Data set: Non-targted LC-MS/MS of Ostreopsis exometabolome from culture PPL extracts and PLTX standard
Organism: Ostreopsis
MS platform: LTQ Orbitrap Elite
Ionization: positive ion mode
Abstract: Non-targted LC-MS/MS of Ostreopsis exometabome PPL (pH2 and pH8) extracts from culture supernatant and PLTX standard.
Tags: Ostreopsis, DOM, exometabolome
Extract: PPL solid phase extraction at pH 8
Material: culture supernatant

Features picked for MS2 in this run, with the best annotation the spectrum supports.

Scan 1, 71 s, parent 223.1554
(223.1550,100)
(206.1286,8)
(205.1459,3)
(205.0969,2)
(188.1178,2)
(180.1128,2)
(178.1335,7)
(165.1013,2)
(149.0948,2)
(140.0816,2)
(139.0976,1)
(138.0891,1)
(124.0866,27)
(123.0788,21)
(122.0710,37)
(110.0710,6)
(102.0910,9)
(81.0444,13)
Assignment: Ion formula probably C11H19N4O+. Estimated probability 0.71.
Peak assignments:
223.1550 precursor
206.1286 C11H16N3O+ loss of NH3
188.1178 C11H14N3+ loss of H2O + NH3
180.1128 C9H14N3O+ loss of C2H5N
178.1335 C10H16N3+ loss of CH3NO
165.1013 C9H13N2O+ loss of C2H6N2
140.0816 C6H10N3O+ loss of C5H9N
124.0866 C6H10N3+ loss of C5H9NO
123.0788 C6H9N3+•
122.0710 C6H8N3+
110.0710 C5H8N3+
102.0910 C5H12NO+
81.0444 C4H5N2+

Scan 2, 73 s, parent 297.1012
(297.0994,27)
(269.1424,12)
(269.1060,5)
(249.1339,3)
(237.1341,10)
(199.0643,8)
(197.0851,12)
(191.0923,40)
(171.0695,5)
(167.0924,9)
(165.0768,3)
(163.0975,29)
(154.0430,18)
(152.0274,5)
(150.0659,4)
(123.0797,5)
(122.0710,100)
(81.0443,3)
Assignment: Ion formula probably C12H17N4O3S+. Estimated probability 0.59.
Peak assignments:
297.0994 precursor
269.1060 C11H17N4O2S+ loss of CO
237.1341 C11H17N4O2+ loss of COS
199.0643 C7H11N4OS+ loss of C5H6O2
197.0851 C8H13N4S+
191.0923 C9H11N4O+
171.0695 C6H11N4S+
167.0924 C7H11N4O+
163.0975 C8H11N4+
154.0430 C6H8N3S+
152.0274 C6H6N3S+
150.0659 C7H8N3O+
123.0797 C8H11O+
122.0710 C6H8N3+

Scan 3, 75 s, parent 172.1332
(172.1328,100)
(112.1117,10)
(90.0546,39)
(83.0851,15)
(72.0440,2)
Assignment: Ion C9H18NO2+, likely [M+H]+ of C9H17NO2; structure open. Estimated probability 0.98.
Ranked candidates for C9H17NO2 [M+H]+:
3-(cyclohexylamino)propanoic acid, O=C(O)CCNC1CCCCC1 (0.41)
none of these (0.59)
Peak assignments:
172.1328 precursor
112.1117 C7H14N+ loss of C2H4O2
90.0546 C3H8NO2+ loss of C6H10
83.0851 C6H11+ loss of C3H7NO2
72.0440 C3H6NO+

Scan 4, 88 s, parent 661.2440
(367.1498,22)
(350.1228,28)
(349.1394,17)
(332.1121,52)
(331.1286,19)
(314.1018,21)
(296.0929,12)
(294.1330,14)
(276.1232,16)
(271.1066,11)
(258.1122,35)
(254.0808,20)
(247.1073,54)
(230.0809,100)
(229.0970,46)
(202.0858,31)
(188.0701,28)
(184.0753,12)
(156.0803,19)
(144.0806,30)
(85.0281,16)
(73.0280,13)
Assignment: Ion C28H41N2O16+, likely [M+H]+ of C28H40N2O16; structure open. Estimated probability 0.96.
Peak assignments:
367.1498 C17H23N2O7+
350.1228 C17H20NO7+
349.1394 C17H21N2O6+
332.1121 C17H18NO6+
331.1286 C17H19N2O5+
314.1018 C17H16NO5+
296.0929 C20H12N2O+•
294.1330 C15H20NO5+
276.1232 C15H18NO4+
271.1066 C15H15N2O3+
258.1122 C15H16NO3+
254.0808 C15H12NO3+
247.1073 C13H15N2O3+
230.0809 C13H12NO3+
229.0970 C13H13N2O2+
202.0858 C12H12NO2+
188.0701 C11H10NO2+
184.0753 C12H10NO+
156.0803 C11H10N+
144.0806 C10H10N+
85.0281 C4H5O2+
73.0280 C3H5O2+

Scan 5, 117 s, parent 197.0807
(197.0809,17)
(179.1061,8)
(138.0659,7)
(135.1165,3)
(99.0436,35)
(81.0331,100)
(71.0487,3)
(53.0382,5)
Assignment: The ion is C10H13O4+. Estimated probability 0.99.
Peak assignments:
197.0809 precursor
99.0436 C5H7O2+ loss of C5H6O2
81.0331 C5H5O+
53.0382 C4H5+

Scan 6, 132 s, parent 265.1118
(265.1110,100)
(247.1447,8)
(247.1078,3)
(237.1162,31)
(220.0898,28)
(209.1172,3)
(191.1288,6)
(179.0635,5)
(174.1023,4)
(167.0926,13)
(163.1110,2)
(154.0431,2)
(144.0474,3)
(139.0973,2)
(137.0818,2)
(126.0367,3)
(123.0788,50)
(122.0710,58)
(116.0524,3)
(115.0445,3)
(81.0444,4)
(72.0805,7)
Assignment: The ion is C12H17N4OS+. Estimated probability 0.93.
Peak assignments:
265.1110 precursor
237.1162 C11H17N4S+ loss of CO
220.0898 C11H14N3S+ loss of CH3NO
191.1288 C10H15N4+ loss of C2H2OS
179.0635 C9H11N2S+ loss of C3H6N2O
174.1023 C10H12N3+ loss of C2H5NOS
167.0926 C7H11N4O+ loss of C5H6S
144.0474 C6H10NOS+
139.0973 C6H11N4+
137.0818 C6H9N4+
126.0367 C6H8NS+
123.0788 C6H9N3+•
122.0710 C6H8N3+
116.0524 C5H10NS+
81.0444 C4H5N2+
72.0805 C4H10N+

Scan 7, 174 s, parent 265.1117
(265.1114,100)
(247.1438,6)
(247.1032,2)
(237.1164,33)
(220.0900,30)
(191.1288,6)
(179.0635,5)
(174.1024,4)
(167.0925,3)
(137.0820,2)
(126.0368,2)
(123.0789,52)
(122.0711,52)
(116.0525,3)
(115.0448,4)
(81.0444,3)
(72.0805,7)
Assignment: The ion is C12H17N4OS+. Estimated probability 0.93.
Peak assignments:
265.1114 precursor
237.1164 C11H17N4S+ loss of CO
220.0900 C11H14N3S+ loss of CH3NO
191.1288 C10H15N4+ loss of C2H2OS
179.0635 C9H11N2S+ loss of C3H6N2O
174.1024 C10H12N3+ loss of C2H5NOS
167.0925 C7H11N4O+ loss of C5H6S
137.0820 C6H9N4+
123.0789 C6H9N3+•
122.0711 C6H8N3+
116.0525 C5H10NS+
81.0444 C4H5N2+
72.0805 C4H10N+

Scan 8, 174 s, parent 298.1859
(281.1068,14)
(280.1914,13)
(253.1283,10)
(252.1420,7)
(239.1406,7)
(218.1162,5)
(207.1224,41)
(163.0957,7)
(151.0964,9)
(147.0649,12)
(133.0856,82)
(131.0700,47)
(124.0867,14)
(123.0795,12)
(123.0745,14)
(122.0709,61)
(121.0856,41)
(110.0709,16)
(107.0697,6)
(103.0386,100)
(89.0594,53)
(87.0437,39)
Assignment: Ion C12H28NO7+, likely [M+NH4]+ of C12H24O7; structure open. Estimated probability 0.90.
Ranked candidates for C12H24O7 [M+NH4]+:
CCOC(=O)COCCOCCOCCOCCO (0.18)
none of these (0.82)
Peak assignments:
253.1283 C10H21O7+ loss of C2H7N
207.1224 C9H19O5+ loss of C3H9NO2
163.0957 C7H15O4+
151.0964 C6H15O4+
147.0649 C6H11O4+
133.0856 C6H13O3+
131.0700 C6H11O3+
123.0795 C8H11O+
121.0856 C5H13O3+
107.0697 C4H11O3+
103.0386 C4H7O3+
89.0594 C4H9O2+
87.0437 C4H7O2+

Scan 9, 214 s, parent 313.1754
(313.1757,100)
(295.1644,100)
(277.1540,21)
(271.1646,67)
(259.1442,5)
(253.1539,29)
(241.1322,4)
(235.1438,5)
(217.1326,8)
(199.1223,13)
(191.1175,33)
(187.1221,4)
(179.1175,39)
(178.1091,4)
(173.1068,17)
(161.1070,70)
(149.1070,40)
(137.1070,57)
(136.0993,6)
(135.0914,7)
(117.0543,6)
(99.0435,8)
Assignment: Ion C15H25N2O5+, likely [M+H]+ of C15H24N2O5; structure open. Estimated probability 0.99.
Ranked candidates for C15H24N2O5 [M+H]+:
CC(=O)Nc1cc(C)c(C)cc1NCC(O)C(O)C(O)CO (in silico) (0.21)
none of these (0.79)
Peak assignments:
313.1757 precursor
295.1644 C15H23N2O4+ loss of H2O
277.1540 C15H21N2O3+ loss of 2 H2O
271.1646 C13H23N2O4+ loss of C2H2O
259.1442 C15H19N2O2+ loss of 3 H2O
253.1539 C13H21N2O3+ loss of C2H4O2
235.1438 C13H19N2O2+ loss of C2H6O3
217.1326 C13H17N2O+ loss of C2H8O4
199.1223 C13H15N2+
191.1175 C11H15N2O+
187.1221 C12H15N2+
179.1175 C10H15N2O+
161.1070 C10H13N2+
149.1070 C9H13N2+
137.1070 C8H13N2+
135.0914 C8H11N2+
117.0543 C5H9O3+
99.0435 C5H7O2+

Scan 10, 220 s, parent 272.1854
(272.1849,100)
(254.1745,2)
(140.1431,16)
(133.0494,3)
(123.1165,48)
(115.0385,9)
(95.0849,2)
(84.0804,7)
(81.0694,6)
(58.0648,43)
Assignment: Ion C14H26NO4+, likely [M+H]+ of C14H25NO4; structure open. Class: Fatty Acyls. Estimated probability 0.97.
Ranked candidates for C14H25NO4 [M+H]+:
COC(=O)CCC(=O)OC1CC(C)(C)NC(C)(C)C1 (0.25)
CC1(C)CC(OC(=O)CCCC(=O)O)CC(C)(C)N1 (0.23)
CC(CC(=O)OC1CC(C)(C)NC(C)(C)C1)C(=O)O (0.04)
none of these (0.48)
Peak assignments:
272.1849 precursor
254.1745 C14H24NO3+ loss of H2O
140.1431 C9H18N+
133.0494 C5H9O4+
123.1165 C9H15+
115.0385 C5H7O3+
95.0849 C7H11+
84.0804 C5H10N+
81.0694 C6H9+
58.0648 C3H8N+

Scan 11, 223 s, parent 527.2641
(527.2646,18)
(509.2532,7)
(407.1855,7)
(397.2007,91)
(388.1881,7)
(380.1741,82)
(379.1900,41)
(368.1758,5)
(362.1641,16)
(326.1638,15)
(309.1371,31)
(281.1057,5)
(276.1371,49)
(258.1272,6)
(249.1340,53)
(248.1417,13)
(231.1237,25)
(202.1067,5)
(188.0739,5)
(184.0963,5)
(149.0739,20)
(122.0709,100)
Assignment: Ion C23H39N6O6S+, likely [M+H]+ of C23H38N6O6S; structure open. Estimated probability 0.95.
Ranked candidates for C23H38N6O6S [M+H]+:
CC(=C(CCO)SCCNC(=O)CCNC(=O)C(O)C(C)(C)CO)N(C=O)Cc1cnc(C)nc1N (in silico) (0.10)
none of these (0.90)
Peak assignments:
527.2646 precursor
509.2532 C23H37N6O5S+ loss of H2O
407.1855 C18H27N6O3S+
397.2007 C17H29N6O3S+
380.1741 C17H26N5O3S+
249.1340 C12H17N4O2+
248.1417 C10H22N3O2S+
231.1237 C12H15N4O+
202.1067 C9H16NO4+
188.0739 C8H14NO2S+
184.0963 C9H14NO3+
149.0739 C5H13N2OS+
122.0709 C6H8N3+

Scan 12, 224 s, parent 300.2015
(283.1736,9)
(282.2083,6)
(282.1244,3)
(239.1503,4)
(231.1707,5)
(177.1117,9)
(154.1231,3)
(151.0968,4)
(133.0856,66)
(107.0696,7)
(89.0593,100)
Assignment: Hexaethylene glycol, OCCOCCOCCOCCOCCOCCO; C12H26O7, [M+NH4]+. No standard was run. Class: Organooxygen compounds. Estimated probability 0.91.
Ranked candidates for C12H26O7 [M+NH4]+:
Hexaethylene glycol, OCCOCCOCCOCCOCCOCCO (0.91)
none of these (0.09)
Peak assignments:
283.1736 C12H27O7+ loss of NH3
133.0856 C6H13O3+ from *CCOCCOCCO
107.0696 C4H11O3+ from *OCCOCCO
89.0593 C4H9O2+ from *CCOCCO

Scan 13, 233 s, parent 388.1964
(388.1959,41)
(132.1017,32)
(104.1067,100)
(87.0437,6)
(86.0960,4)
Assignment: Precursor ion composition C18H30NO8+; no structure assigned.
Peak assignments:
388.1959 precursor
87.0437 C4H7O2+

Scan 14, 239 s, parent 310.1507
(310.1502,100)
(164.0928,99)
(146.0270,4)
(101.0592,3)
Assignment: The ion is C13H20N5O4+. Estimated probability 0.99.
Peak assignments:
310.1502 precursor
164.0928 C7H10N5+

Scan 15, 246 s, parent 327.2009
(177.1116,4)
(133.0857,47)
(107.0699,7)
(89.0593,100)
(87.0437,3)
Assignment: heptaethylene glycol, OCCOCCOCCOCCOCCOCCOCCO; C14H30O8, [M+H]+. No standard was run. Class: Organooxygen compounds. Estimated probability 0.91.
Ranked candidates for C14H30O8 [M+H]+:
heptaethylene glycol, OCCOCCOCCOCCOCCOCCOCCO (0.91)
none of these (0.09)
Peak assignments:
177.1116 C8H17O4+ from *CCOCCOCCOCCO
133.0857 C6H13O3+ from *CCOCCOCCO
107.0699 C4H11O3+ from *OCCOCCO
89.0593 C4H9O2+ from *CCOCCO

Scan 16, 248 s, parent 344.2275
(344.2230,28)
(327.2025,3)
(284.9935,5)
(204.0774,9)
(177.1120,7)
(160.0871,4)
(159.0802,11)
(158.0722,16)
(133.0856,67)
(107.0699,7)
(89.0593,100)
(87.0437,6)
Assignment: heptaethylene glycol, OCCOCCOCCOCCOCCOCCOCCO; C14H30O8, [M+NH4]+. No standard was run. Estimated probability 0.92.
Ranked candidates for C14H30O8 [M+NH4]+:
heptaethylene glycol, OCCOCCOCCOCCOCCOCCOCCO (0.92)
none of these (0.08)
Peak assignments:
177.1120 C8H17O4+ from *CCOCCOCCOCCO
159.0802 C11H11O+
158.0722 C11H10O+•
133.0856 C6H13O3+ from *CCOCCOCCO
107.0699 C4H11O3+ from *OCCOCCO
89.0593 C4H9O2+ from *CCOCCO
87.0437 C4H7O2+

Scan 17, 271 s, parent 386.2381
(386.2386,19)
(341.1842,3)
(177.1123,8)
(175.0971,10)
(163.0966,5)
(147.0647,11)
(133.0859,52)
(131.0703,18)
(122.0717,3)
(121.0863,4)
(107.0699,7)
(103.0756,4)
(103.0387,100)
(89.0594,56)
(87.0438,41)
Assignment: Ion C16H36NO9+, likely [M+NH4]+ of C16H32O9; structure open. Estimated probability 0.98.
Ranked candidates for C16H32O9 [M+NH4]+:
CCOC(=O)COCCOCCOCCOCCOCCOCCO (0.47)
COC(=O)CCOCCOCCOCCOCCOCCOCCO (0.04)
OCCOCCOCCOC=COCCOCCOCCOCCO (in silico) (0.03)
none of these (0.46)
Peak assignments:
386.2386 precursor
177.1123 C8H17O4+
175.0971 C8H15O4+
163.0966 C7H15O4+
147.0647 C6H11O4+
133.0859 C6H13O3+
131.0703 C6H11O3+
107.0699 C4H11O3+
103.0756 C5H11O2+
103.0387 C4H7O3+
89.0594 C4H9O2+
87.0438 C4H7O2+

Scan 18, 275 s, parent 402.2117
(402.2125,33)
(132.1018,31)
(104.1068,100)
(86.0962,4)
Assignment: Level 4: C19H32NO8+.

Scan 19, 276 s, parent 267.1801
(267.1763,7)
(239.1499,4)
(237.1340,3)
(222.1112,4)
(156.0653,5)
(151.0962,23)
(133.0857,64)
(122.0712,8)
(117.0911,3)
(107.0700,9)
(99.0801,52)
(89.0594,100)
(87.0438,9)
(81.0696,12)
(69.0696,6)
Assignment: Ion C12H27O6+, likely [M+H]+ of C12H26O6; structure open. Estimated probability 0.98.
Peak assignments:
151.0962 C6H15O4+
133.0857 C6H13O3+
107.0700 C4H11O3+
99.0801 C6H11O+
89.0594 C4H9O2+
87.0438 C4H7O2+
81.0696 C6H9+
69.0696 C5H9+

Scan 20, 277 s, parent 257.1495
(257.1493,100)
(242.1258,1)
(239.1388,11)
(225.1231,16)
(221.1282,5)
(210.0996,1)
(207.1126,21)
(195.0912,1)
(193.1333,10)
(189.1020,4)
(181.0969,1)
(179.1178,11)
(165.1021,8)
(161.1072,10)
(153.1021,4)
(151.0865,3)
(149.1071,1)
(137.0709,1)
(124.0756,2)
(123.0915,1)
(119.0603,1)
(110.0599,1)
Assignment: Ion C12H21N2O4+, likely [M+H]+ of C12H20N2O4; structure open. Estimated probability 0.99.
Peak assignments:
257.1493 precursor
239.1388 C12H19N2O3+ loss of H2O
225.1231 C11H17N2O3+ loss of CH4O
221.1282 C12H17N2O2+ loss of 2 H2O
207.1126 C11H15N2O2+ loss of CH6O2
193.1333 C11H17N2O+ loss of CH2O2 + H2O
189.1020 C11H13N2O+ loss of CH8O3
181.0969 C9H13N2O2+ loss of C3H8O2
179.1178 C10H15N2O+ loss of C2H6O3
165.1021 C9H13N2O+ loss of C3H8O3
161.1072 C10H13N2+ loss of C2H8O4
153.1021 C8H13N2O+
151.0865 C8H11N2O+
149.1071 C9H13N2+
137.0709 C7H9N2O+
124.0756 C7H10NO+
123.0915 C7H11N2+
119.0603 C7H7N2+
110.0599 C6H8NO+

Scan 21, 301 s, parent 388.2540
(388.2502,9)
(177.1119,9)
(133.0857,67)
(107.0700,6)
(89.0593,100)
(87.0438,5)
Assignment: Octaethylene glycol, OCCOCCOCCOCCOCCOCCOCCOCCO; C16H34O9, [M+NH4]+. No standard was run. Class: Organooxygen compounds. Estimated probability 0.91.
Ranked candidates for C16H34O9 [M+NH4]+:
Octaethylene glycol, OCCOCCOCCOCCOCCOCCOCCOCCO (0.91)
none of these (0.09)
Peak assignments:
388.2502 precursor
177.1119 C8H17O4+ from *CCOCCOCCOCCO
133.0857 C6H13O3+ from *CCOCCOCCO
107.0700 C4H11O3+ from *OCCOCCO
89.0593 C4H9O2+ from *CCOCCO
87.0438 C4H7O2+

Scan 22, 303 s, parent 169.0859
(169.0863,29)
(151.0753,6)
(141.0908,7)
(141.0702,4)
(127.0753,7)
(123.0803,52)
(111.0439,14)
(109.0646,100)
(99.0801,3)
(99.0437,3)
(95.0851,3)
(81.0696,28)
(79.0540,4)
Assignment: Ion C9H13O3+, likely [M+H]+ of C9H12O3; structure open. Estimated probability 0.82.
Ranked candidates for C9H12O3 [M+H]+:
3-methyl-2-(3-oxobutyl)-2H-furan-5-one, CC(=O)CCC1OC(=O)C=C1C (0.14)
3,5-dimethyl-5-(2-oxopropyl)furan-2-one, CC(=O)CC1(C)C=C(C)C(=O)O1 (0.14)
CC(=O)CCC1=C(C)COC1=O (in silico) (0.05)
none of these (0.67)
Peak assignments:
169.0863 precursor
151.0753 C9H11O2+ loss of H2O
141.0908 C8H13O2+ loss of CO
127.0753 C7H11O2+ loss of C2H2O
123.0803 C8H11O+ loss of CH2O2
111.0439 C6H7O2+ loss of C3H6O
109.0646 C7H9O+ loss of C2H4O2
81.0696 C6H9+ loss of C3H4O3
79.0540 C6H7+ loss of C3H6O3

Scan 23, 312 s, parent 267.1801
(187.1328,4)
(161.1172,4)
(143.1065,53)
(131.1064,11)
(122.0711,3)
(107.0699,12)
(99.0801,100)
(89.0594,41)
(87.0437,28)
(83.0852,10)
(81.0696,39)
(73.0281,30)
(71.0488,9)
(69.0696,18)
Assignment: Ion C12H27O6+, likely [M+H]+ of C12H26O6; structure open. Estimated probability 0.97.
Ranked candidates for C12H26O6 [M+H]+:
CCC(CO)(COCCO)COCCOCCO (in silico) (0.09)
2-[2,2-bis(2-hydroxyethoxymethyl)butoxy]ethanol, CCC(COCCO)(COCCO)COCCO (0.03)
none of these (0.88)
Peak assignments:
187.1328 C10H19O3+ loss of C2H8O3
143.1065 C8H15O2+
131.1064 C7H15O2+
107.0699 C4H11O3+
99.0801 C6H11O+
89.0594 C4H9O2+
87.0437 C4H7O2+
83.0852 C6H11+
81.0696 C6H9+
73.0281 C3H5O2+
71.0488 C4H7O+
69.0696 C5H9+

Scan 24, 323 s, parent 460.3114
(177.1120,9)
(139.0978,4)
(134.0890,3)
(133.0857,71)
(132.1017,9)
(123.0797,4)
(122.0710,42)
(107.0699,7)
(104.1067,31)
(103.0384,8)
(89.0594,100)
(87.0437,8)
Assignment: The ion is C20H46NO10+. Class: Organooxygen compounds. Estimated probability 0.99.
Peak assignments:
177.1120 C8H17O4+
133.0857 C6H13O3+
123.0797 C8H11O+
107.0699 C4H11O3+
103.0384 C4H7O3+
89.0594 C4H9O2+
87.0437 C4H7O2+

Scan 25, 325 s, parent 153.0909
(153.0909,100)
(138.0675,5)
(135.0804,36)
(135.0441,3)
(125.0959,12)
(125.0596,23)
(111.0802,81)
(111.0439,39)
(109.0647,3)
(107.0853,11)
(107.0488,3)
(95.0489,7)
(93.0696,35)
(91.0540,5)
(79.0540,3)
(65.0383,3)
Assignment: The ion is C9H13O2+. Estimated probability 1.00.
Peak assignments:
153.0909 precursor
135.0804 C9H11O+ loss of H2O
125.0959 C8H13O+ loss of CO
125.0596 C7H9O2+ loss of C2H4
111.0802 C7H11O+ loss of C2H2O
111.0439 C6H7O2+ loss of C3H6
107.0853 C8H11+ loss of CH2O2
107.0488 C7H7O+ loss of C2H6O
95.0489 C6H7O+ loss of C3H6O
93.0696 C7H9+ loss of C2H4O2
91.0540 C7H7+ loss of C2H6O2
